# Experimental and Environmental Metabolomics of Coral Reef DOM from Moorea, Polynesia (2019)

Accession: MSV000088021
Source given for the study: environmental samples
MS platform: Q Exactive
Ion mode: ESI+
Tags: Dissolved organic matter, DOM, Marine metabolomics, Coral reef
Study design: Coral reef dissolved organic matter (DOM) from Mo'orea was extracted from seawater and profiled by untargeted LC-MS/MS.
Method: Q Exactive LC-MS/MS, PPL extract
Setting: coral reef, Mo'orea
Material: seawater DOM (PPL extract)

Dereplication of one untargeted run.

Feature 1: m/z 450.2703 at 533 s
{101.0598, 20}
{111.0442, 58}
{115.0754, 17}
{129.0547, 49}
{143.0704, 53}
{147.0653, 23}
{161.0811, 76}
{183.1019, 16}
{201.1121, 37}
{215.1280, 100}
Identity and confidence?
Ion C21H40NO9+, likely [M+NH4]+ of C21H36O9; structure open. Confidence 0.98.
Peak formulas, by exact mass: 101.0598 C5H9O2+; 111.0442 C6H7O2+; 115.0754 C6H11O2+; 129.0547 C6H9O3+; 143.0704 C7H11O3+; 147.0653 C6H11O4+; 161.0811 C7H13O4+; 183.1019 C10H15O3+; 201.1121 C10H17O4+; 215.1280 C11H19O4+

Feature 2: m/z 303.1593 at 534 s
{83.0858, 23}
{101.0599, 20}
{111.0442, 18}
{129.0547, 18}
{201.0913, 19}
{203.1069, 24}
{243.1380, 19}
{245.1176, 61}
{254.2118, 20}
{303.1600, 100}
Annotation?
Ion formula C18H23O4+; adduct and structure open. Confidence 0.99.
Peak formulas, by exact mass: 83.0858 C6H11+; 101.0599 C5H9O2+; 111.0442 C6H7O2+; 129.0547 C6H9O3+; 201.0913 C13H13O2+; 203.1069 C13H15O2+; 243.1380 C16H19O2+ (C2H4O2 lost); 245.1176 C15H17O3+ (C3H6O lost); 303.1600 C18H23O4+ (precursor)

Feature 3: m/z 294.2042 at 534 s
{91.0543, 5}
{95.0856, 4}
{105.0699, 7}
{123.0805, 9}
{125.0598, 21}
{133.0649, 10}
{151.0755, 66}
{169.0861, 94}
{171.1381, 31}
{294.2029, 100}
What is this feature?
Ion C15H29NNaO3+, likely [M+Na]+ of C15H29NO3; structure open. This ion alone may not settle the call. Confidence 0.92.
Peak formulas, by exact mass: 91.0543 C7H7+; 95.0856 C7H11+; 105.0699 C8H9+; 123.0805 C8H11O+; 125.0598 C7H9O2+; 133.0649 C9H9O+; 151.0755 C9H11O2+; 169.0861 C9H13O3+; 171.1381 C10H19O2+; 294.2029 C15H29NNaO3+ (precursor)

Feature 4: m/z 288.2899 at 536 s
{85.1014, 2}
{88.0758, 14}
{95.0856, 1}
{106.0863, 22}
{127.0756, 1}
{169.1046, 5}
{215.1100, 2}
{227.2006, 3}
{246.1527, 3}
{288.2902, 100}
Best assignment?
Ion formula C17H38NO2+; adduct and structure open. Confidence 1.00.
Peak formulas, by exact mass: 85.1014 C6H13+; 95.0856 C7H11+; 288.2902 C17H38NO2+ (precursor)

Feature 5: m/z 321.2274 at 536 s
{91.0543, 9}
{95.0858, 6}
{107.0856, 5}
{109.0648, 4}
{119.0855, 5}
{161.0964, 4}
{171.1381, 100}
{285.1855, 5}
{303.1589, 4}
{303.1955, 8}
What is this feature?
Ion C16H33O6+, likely [M+H]+ of C16H32O6; structure open. Confidence 0.97.
Candidates for C16H32O6 [M+H]+, with the chance of each: 2-[2-[2-(2-hydroxyethoxy)ethoxy]ethoxy]ethyl octanoate, CCCCCCCC(=O)OCCOCCOCCOCCO (0.24); something else (0.76)
Peak formulas, by exact mass: 91.0543 C7H7+; 95.0858 C7H11+; 107.0856 C8H11+; 109.0648 C7H9O+; 119.0855 C9H11+; 161.0964 C11H13O+; 171.1381 C10H19O2+
